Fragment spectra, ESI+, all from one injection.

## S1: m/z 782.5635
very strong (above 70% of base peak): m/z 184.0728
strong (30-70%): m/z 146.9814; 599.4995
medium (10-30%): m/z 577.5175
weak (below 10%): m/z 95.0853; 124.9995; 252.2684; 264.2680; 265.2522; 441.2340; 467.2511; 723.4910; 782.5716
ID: Composition C42H82NNaO8P+; not identified further. Class: Glycerophospholipids. Estimated probability 0.97. Eluted at 81.7 min.
Peak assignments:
m/z 146.9814 C2H5NaO4P+
m/z 264.2680 C18H34N+
m/z 599.4995 C37H68NaO4+
m/z 723.4910 C39H73NaO8P+
m/z 782.5716 C42H82NNaO8P+ (precursor)

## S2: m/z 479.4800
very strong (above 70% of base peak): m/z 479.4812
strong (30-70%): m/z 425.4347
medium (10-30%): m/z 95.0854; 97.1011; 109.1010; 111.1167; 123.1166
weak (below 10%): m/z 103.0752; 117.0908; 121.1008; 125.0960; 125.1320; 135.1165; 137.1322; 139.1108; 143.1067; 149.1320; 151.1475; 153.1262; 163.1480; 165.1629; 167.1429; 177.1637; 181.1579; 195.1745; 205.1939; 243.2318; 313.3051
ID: Best ion formula, uncertain: C32H63O2+. Estimated probability 0.58. Eluted at 73.0 min.
Peak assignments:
m/z 95.0854 C7H11+
m/z 97.1011 C7H13+
m/z 103.0752 C5H11O2+
m/z 109.1010 C8H13+
m/z 111.1167 C8H15+
m/z 117.0908 C6H13O2+
m/z 121.1008 C9H13+
m/z 123.1166 C9H15+
m/z 125.0960 C8H13O+
m/z 125.1320 C9H17+
m/z 135.1165 C10H15+
m/z 137.1322 C10H17+
m/z 139.1108 C9H15O+
m/z 143.1067 C8H15O2+
m/z 149.1320 C11H17+
m/z 151.1475 C11H19+
m/z 153.1262 C10H17O+
m/z 163.1480 C12H19+
m/z 167.1429 C11H19O+
m/z 177.1637 C13H21+
m/z 181.1579 C12H21O+
m/z 195.1745 C13H23O+
m/z 205.1939 C15H25+
m/z 243.2318 C15H31O2+
m/z 425.4347 C28H57O2+
m/z 479.4812 C32H63O2+ (precursor)

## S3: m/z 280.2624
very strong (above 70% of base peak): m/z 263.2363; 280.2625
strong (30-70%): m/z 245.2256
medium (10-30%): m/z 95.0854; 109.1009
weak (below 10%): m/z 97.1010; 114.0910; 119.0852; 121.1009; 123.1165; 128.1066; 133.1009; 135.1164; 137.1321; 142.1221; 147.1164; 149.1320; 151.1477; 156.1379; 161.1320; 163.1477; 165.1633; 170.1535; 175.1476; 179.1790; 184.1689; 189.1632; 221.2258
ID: Composition C18H34NO+; not identified further. Class: Fatty Acyls. Estimated probability 1.00. Eluted at 83.6 min.
Peak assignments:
m/z 95.0854 C7H11+
m/z 97.1010 C7H13+
m/z 109.1009 C8H13+
m/z 114.0910 C6H12NO+
m/z 119.0852 C9H11+
m/z 121.1009 C9H13+
m/z 123.1165 C9H15+
m/z 128.1066 C7H14NO+
m/z 133.1009 C10H13+
m/z 135.1164 C10H15+
m/z 137.1321 C10H17+
m/z 142.1221 C8H16NO+
m/z 147.1164 C11H15+
m/z 149.1320 C11H17+
m/z 151.1477 C11H19+
m/z 156.1379 C9H18NO+
m/z 163.1477 C12H19+
m/z 165.1633 C12H21+
m/z 170.1535 C10H20NO+
m/z 179.1790 C13H23+
m/z 184.1689 C11H22NO+
m/z 221.2258 C16H29+
m/z 245.2256 C18H29+
m/z 263.2363 C18H31O+
m/z 280.2625 C18H34NO+ (precursor)

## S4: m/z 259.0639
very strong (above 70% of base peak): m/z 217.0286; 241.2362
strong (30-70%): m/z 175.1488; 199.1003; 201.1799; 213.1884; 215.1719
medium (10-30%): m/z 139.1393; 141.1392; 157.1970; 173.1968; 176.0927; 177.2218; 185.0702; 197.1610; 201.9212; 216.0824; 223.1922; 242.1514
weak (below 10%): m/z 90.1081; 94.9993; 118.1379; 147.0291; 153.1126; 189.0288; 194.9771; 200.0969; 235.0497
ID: Unknown. Eluted at 84.4 min.

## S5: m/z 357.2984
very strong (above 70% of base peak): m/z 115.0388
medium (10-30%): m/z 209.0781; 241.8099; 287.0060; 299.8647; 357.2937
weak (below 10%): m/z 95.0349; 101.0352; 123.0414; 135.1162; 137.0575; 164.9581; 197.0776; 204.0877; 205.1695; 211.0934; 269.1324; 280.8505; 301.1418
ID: Likely formula C21H40O4 ([M+H]+, ion C21H41O4+). Class: Fatty Acyls. Estimated probability 0.92. Eluted at 78.9 min.
Peak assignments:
m/z 115.0388 C5H7O3+
m/z 135.1162 C10H15+

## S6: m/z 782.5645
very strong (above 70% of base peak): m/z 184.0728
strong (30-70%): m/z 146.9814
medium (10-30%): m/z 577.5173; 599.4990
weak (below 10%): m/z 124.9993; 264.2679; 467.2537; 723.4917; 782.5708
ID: Composition C42H82NNaO8P+; not identified further. Estimated probability 0.97. Eluted at 78.3 min.
Peak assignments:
m/z 146.9814 C2H5NaO4P+
m/z 264.2679 C18H34N+
m/z 599.4990 C37H68NaO4+
m/z 782.5708 C42H82NNaO8P+ (precursor)

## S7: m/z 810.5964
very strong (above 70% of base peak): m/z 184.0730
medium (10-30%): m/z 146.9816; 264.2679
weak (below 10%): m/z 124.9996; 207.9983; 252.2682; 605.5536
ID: Lipid PC 38:4 (C46H84NO8P, [M+H]+); chains and positions are not fixed. Estimated probability 0.96. Eluted at 79.7 min.
Peak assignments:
m/z 124.9996 C2H6O4P+
m/z 184.0730 C5H15NO4P+
m/z 264.2679 C18H34N+

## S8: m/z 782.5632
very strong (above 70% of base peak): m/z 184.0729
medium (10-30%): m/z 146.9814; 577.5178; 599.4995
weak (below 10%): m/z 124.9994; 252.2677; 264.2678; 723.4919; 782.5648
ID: Composition C42H82NNaO8P+; not identified further. Class: Glycerophospholipids. Estimated probability 0.97. Eluted at 77.2 min.
Peak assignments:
m/z 146.9814 C2H5NaO4P+
m/z 264.2678 C18H34N+
m/z 599.4995 C37H68NaO4+
m/z 723.4919 C39H73NaO8P+
m/z 782.5648 C42H82NNaO8P+ (precursor)

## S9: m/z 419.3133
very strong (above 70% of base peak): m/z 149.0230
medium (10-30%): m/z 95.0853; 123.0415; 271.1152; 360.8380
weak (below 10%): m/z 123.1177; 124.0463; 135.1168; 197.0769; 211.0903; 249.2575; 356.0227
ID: Likely formula C26H42O4 ([M+H]+, ion C26H43O4+). Class: Benzene and substituted derivatives. Estimated probability 0.93. Eluted at 79.2 min.
Possible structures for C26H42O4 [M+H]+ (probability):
Diisononyl phthalate, CC(C)CCCCCCOC(=O)c1ccccc1C(=O)OCCCCCCC(C)C 0.30
Octyl decyl phthalate, CCCCCCCCCCOC(=O)c1ccccc1C(=O)OCCCCCCCC 0.03
Dinonyl phthalate, CCCCCCCCCOC(=O)c1ccccc1C(=O)OCCCCCCCCC 0.03
something else 0.64
Peak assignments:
m/z 95.0853 C7H11+
m/z 135.1168 C10H15+
m/z 149.0230 C8H5O3+
m/z 249.2575 C18H33+

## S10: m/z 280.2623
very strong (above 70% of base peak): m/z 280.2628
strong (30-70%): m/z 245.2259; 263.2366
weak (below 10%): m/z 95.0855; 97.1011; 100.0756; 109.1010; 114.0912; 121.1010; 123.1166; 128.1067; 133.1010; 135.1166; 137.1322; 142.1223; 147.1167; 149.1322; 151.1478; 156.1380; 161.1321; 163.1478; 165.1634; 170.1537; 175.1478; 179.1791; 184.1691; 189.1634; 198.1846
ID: Composition C18H34NO+; not identified further. Class: Fatty Acyls. Estimated probability 1.00. Eluted at 73.0 min.
Peak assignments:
m/z 95.0855 C7H11+
m/z 97.1011 C7H13+
m/z 109.1010 C8H13+
m/z 114.0912 C6H12NO+
m/z 121.1010 C9H13+
m/z 123.1166 C9H15+
m/z 128.1067 C7H14NO+
m/z 133.1010 C10H13+
m/z 135.1166 C10H15+
m/z 137.1322 C10H17+
m/z 142.1223 C8H16NO+
m/z 147.1167 C11H15+
m/z 149.1322 C11H17+
m/z 151.1478 C11H19+
m/z 156.1380 C9H18NO+
m/z 163.1478 C12H19+
m/z 165.1634 C12H21+
m/z 170.1537 C10H20NO+
m/z 179.1791 C13H23+
m/z 184.1691 C11H22NO+
m/z 198.1846 C12H24NO+
m/z 245.2259 C18H29+
m/z 263.2366 C18H31O+
m/z 280.2628 C18H34NO+ (precursor)

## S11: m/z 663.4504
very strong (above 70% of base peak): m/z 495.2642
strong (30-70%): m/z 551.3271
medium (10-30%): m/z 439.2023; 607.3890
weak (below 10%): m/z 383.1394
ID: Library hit: Tris(2,4-di-tert-butylphenyl)phosphate; C42H63O4P; [M+H]+; c1cc(C(C)(C)C)cc(C(C)(C)C)c1OP(=O)(Oc1ccc(C(C)(C)C)cc1C(C)(C)C)Oc1ccc(C(C)(C)C)cc1C(C)(C)C. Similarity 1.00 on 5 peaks. Eluted at 74.0 min.
Peak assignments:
m/z 383.1394 C22H24O4P+
m/z 439.2023 C26H32O4P+
m/z 495.2642 C30H40O4P+
m/z 551.3271 C34H48O4P+
m/z 607.3890 C38H56O4P+

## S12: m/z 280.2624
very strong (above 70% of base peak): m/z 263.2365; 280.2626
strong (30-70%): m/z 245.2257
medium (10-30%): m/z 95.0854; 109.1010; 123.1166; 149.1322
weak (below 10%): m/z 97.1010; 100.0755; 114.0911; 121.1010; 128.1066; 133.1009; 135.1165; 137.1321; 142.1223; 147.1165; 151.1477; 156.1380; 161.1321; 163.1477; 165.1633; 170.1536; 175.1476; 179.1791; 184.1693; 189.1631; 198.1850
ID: Composition C18H34NO+; not identified further. Class: Fatty Acyls. Estimated probability 1.00. Eluted at 82.5 min.
Peak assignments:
m/z 95.0854 C7H11+
m/z 97.1010 C7H13+
m/z 100.0755 C5H10NO+
m/z 109.1010 C8H13+
m/z 114.0911 C6H12NO+
m/z 121.1010 C9H13+
m/z 123.1166 C9H15+
m/z 128.1066 C7H14NO+
m/z 133.1009 C10H13+
m/z 135.1165 C10H15+
m/z 137.1321 C10H17+
m/z 142.1223 C8H16NO+
m/z 147.1165 C11H15+
m/z 149.1322 C11H17+
m/z 151.1477 C11H19+
m/z 156.1380 C9H18NO+
m/z 163.1477 C12H19+
m/z 165.1633 C12H21+
m/z 170.1536 C10H20NO+
m/z 179.1791 C13H23+
m/z 184.1693 C11H22NO+
m/z 198.1850 C12H24NO+
m/z 245.2257 C18H29+
m/z 263.2365 C18H31O+
m/z 280.2626 C18H34NO+ (precursor)

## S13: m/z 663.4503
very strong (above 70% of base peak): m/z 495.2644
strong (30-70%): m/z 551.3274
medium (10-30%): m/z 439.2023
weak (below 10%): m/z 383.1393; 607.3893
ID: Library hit: Tris(2,4-di-tert-butylphenyl)phosphate; C42H63O4P; [M+H]+; CC(C)(C)c1ccc(OP(=O)(Oc2ccc(C(C)(C)C)cc2C(C)(C)C)Oc2ccc(C(C)(C)C)cc2C(C)(C)C)c(C(C)(C)C)c1. Class: Organic acids and derivatives / Organic phosphoric acids and derivatives. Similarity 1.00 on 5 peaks. Eluted at 75.1 min.
Peak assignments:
m/z 383.1393 C22H24O4P+
m/z 439.2023 C26H32O4P+
m/z 495.2644 C30H40O4P+
m/z 551.3274 C34H48O4P+
m/z 607.3893 C38H56O4P+

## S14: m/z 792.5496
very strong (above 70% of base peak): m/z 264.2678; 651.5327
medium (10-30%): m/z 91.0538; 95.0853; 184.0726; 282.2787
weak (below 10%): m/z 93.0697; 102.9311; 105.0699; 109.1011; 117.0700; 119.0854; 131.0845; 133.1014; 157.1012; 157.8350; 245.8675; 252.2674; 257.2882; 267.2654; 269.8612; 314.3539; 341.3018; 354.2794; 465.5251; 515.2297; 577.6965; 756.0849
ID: Composition C45H79NO8P+; not identified further. Class: Glycerophospholipids. Estimated probability 1.00. Eluted at 72.5 min.
Peak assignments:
m/z 91.0538 C7H7+
m/z 93.0697 C7H9+
m/z 95.0853 C7H11+
m/z 105.0699 C8H9+
m/z 109.1011 C8H13+
m/z 117.0700 C9H9+
m/z 119.0854 C9H11+
m/z 131.0845 C10H11+
m/z 133.1014 C10H13+
m/z 184.0726 C5H15NO4P+
m/z 252.2674 C17H34N+
m/z 264.2678 C18H34N+
m/z 282.2787 C18H36NO+
m/z 354.2794 C24H36NO+
m/z 651.5327 C43H71O4+

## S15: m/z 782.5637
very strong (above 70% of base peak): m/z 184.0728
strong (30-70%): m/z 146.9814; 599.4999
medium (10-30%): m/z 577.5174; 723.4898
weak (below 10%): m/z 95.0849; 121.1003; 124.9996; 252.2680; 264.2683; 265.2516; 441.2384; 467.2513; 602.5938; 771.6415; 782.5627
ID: Composition C42H82NNaO8P+; not identified further. Class: Glycerophospholipids. Estimated probability 0.97. Eluted at 83.9 min.
Peak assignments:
m/z 146.9814 C2H5NaO4P+
m/z 264.2683 C18H34N+
m/z 723.4898 C39H73NaO8P+
m/z 782.5627 C42H82NNaO8P+ (precursor)

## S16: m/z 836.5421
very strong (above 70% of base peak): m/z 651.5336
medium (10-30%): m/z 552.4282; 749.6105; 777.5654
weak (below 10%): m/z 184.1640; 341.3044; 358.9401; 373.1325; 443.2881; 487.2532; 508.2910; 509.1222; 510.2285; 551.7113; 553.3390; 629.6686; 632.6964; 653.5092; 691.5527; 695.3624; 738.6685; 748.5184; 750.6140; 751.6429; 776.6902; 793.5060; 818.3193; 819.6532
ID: Fragments are those of a phosphatidylserine. Mass fits PS 40:6, C46H78NO10P, as [M+H]+. Only the total of carbons and double bonds is known. Eluted at 83.1 min.
Peak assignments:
m/z 552.4282 C33H61O4P+•

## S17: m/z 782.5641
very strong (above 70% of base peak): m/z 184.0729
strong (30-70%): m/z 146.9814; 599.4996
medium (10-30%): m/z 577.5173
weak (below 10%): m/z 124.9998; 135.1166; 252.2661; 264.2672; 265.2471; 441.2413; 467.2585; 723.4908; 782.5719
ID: Composition C42H82NNaO8P+; not identified further. Estimated probability 0.97. Eluted at 82.8 min.
Peak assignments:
m/z 146.9814 C2H5NaO4P+
m/z 264.2672 C18H34N+
m/z 723.4908 C39H73NaO8P+
m/z 782.5719 C42H82NNaO8P+ (precursor)

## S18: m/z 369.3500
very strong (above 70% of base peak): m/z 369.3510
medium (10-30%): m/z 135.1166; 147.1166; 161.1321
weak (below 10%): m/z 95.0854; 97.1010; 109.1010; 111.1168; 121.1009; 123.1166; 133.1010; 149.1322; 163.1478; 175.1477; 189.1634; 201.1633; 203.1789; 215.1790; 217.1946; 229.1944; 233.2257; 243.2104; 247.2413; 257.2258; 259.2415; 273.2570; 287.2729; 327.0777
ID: Composition C27H45+; not identified further. Class: Steroids and steroid derivatives. Estimated probability 1.00. Eluted at 73.1 min.
Peak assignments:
m/z 95.0854 C7H11+
m/z 97.1010 C7H13+
m/z 109.1010 C8H13+
m/z 111.1168 C8H15+
m/z 121.1009 C9H13+
m/z 123.1166 C9H15+
m/z 133.1010 C10H13+
m/z 135.1166 C10H15+
m/z 147.1166 C11H15+
m/z 149.1322 C11H17+
m/z 161.1321 C12H17+
m/z 163.1478 C12H19+
m/z 175.1477 C13H19+
m/z 189.1634 C14H21+
m/z 201.1633 C15H21+
m/z 203.1789 C15H23+
m/z 215.1790 C16H23+
m/z 217.1946 C16H25+
m/z 229.1944 C17H25+
m/z 233.2257 C17H29+
m/z 243.2104 C18H27+
m/z 247.2413 C18H31+
m/z 257.2258 C19H29+
m/z 259.2415 C19H31+
m/z 273.2570 C20H33+
m/z 287.2729 C21H35+
m/z 369.3510 C27H45+ (precursor)

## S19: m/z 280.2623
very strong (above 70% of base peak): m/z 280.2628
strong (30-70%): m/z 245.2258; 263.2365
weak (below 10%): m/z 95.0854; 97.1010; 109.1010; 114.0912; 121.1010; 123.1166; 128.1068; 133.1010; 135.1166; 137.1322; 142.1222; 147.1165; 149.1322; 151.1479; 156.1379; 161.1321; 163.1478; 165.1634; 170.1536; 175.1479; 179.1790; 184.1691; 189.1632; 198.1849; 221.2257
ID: Composition C18H34NO+; not identified further. Class: Fatty Acyls. Estimated probability 1.00. Eluted at 74.0 min.
Peak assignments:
m/z 95.0854 C7H11+
m/z 97.1010 C7H13+
m/z 109.1010 C8H13+
m/z 114.0912 C6H12NO+
m/z 121.1010 C9H13+
m/z 123.1166 C9H15+
m/z 128.1068 C7H14NO+
m/z 133.1010 C10H13+
m/z 135.1166 C10H15+
m/z 137.1322 C10H17+
m/z 142.1222 C8H16NO+
m/z 147.1165 C11H15+
m/z 149.1322 C11H17+
m/z 151.1479 C11H19+
m/z 156.1379 C9H18NO+
m/z 163.1478 C12H19+
m/z 165.1634 C12H21+
m/z 170.1536 C10H20NO+
m/z 179.1790 C13H23+
m/z 184.1691 C11H22NO+
m/z 198.1849 C12H24NO+
m/z 245.2258 C18H29+
m/z 263.2365 C18H31O+
m/z 280.2628 C18H34NO+ (precursor)

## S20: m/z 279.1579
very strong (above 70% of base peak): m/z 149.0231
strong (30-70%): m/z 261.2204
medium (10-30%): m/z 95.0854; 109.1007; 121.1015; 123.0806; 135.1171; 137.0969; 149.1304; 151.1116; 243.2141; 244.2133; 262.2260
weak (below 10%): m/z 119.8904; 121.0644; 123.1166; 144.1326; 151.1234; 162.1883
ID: Likely formula C16H22O4 ([M+H]+, ion C16H23O4+). Class: Benzene and substituted derivatives. Estimated probability 0.95. Eluted at 76.8 min.
Possible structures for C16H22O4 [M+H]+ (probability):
Dibutyl phthalate, CCCCOC(=O)c1ccccc1C(=O)OCCCC 0.30
Diisobutyl phthalate, CC(C)COC(=O)c1ccccc1C(=O)OCC(C)C 0.05
something else 0.65
Peak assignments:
m/z 95.0854 C7H11+
m/z 109.1007 C8H13+
m/z 121.0644 C8H9O+
m/z 121.1015 C9H13+
m/z 123.0806 C8H11O+
m/z 123.1166 C9H15+
m/z 135.1171 C10H15+
m/z 149.0231 C8H5O3+
m/z 151.1116 C10H15O+

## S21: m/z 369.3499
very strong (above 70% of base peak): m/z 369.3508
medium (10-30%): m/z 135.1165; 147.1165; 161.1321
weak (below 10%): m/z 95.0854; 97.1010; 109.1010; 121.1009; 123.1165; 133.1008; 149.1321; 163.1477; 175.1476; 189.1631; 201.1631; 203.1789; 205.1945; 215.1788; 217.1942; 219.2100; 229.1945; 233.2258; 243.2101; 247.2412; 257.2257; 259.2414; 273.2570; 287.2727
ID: Composition C27H45+; not identified further. Class: Steroids and steroid derivatives. Estimated probability 1.00. Eluted at 72.0 min.
Peak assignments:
m/z 95.0854 C7H11+
m/z 97.1010 C7H13+
m/z 109.1010 C8H13+
m/z 121.1009 C9H13+
m/z 123.1165 C9H15+
m/z 133.1008 C10H13+
m/z 135.1165 C10H15+
m/z 147.1165 C11H15+
m/z 149.1321 C11H17+
m/z 161.1321 C12H17+
m/z 163.1477 C12H19+
m/z 175.1476 C13H19+
m/z 189.1631 C14H21+
m/z 201.1631 C15H21+
m/z 203.1789 C15H23+
m/z 205.1945 C15H25+
m/z 215.1788 C16H23+
m/z 217.1942 C16H25+
m/z 219.2100 C16H27+
m/z 229.1945 C17H25+
m/z 233.2258 C17H29+
m/z 243.2101 C18H27+
m/z 247.2412 C18H31+
m/z 257.2257 C19H29+
m/z 259.2414 C19H31+
m/z 273.2570 C20H33+
m/z 287.2727 C21H35+
m/z 369.3508 C27H45+ (precursor)

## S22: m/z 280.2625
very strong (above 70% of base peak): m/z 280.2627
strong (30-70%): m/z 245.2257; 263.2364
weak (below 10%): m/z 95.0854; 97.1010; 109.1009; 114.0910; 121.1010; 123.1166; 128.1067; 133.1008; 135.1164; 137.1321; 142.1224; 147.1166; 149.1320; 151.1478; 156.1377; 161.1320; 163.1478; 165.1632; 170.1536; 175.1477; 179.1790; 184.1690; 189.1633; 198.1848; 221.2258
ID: Composition C18H34NO+; not identified further. Class: Fatty Acyls. Estimated probability 1.00. Eluted at 77.9 min.
Peak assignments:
m/z 95.0854 C7H11+
m/z 97.1010 C7H13+
m/z 109.1009 C8H13+
m/z 114.0910 C6H12NO+
m/z 121.1010 C9H13+
m/z 123.1166 C9H15+
m/z 128.1067 C7H14NO+
m/z 133.1008 C10H13+
m/z 135.1164 C10H15+
m/z 137.1321 C10H17+
m/z 142.1224 C8H16NO+
m/z 147.1166 C11H15+
m/z 149.1320 C11H17+
m/z 151.1478 C11H19+
m/z 156.1377 C9H18NO+
m/z 163.1478 C12H19+
m/z 165.1632 C12H21+
m/z 170.1536 C10H20NO+
m/z 179.1790 C13H23+
m/z 184.1690 C11H22NO+
m/z 198.1848 C12H24NO+
m/z 245.2257 C18H29+
m/z 263.2364 C18H31O+
m/z 280.2627 C18H34NO+ (precursor)

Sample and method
Sample origin: Mus musculus
MS platform: LTQ Orbitrap Velos
Method: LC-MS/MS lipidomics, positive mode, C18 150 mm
Material: brain cortex
Time: 6 days
Strain: C57BL/6J
Extract: MPLEx chloroform/methanol, lipid phase
Treatment: West Nile virus E218A mutant
Project: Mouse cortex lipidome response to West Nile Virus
Keywords: omics, lipidomics, WNV
MassIVE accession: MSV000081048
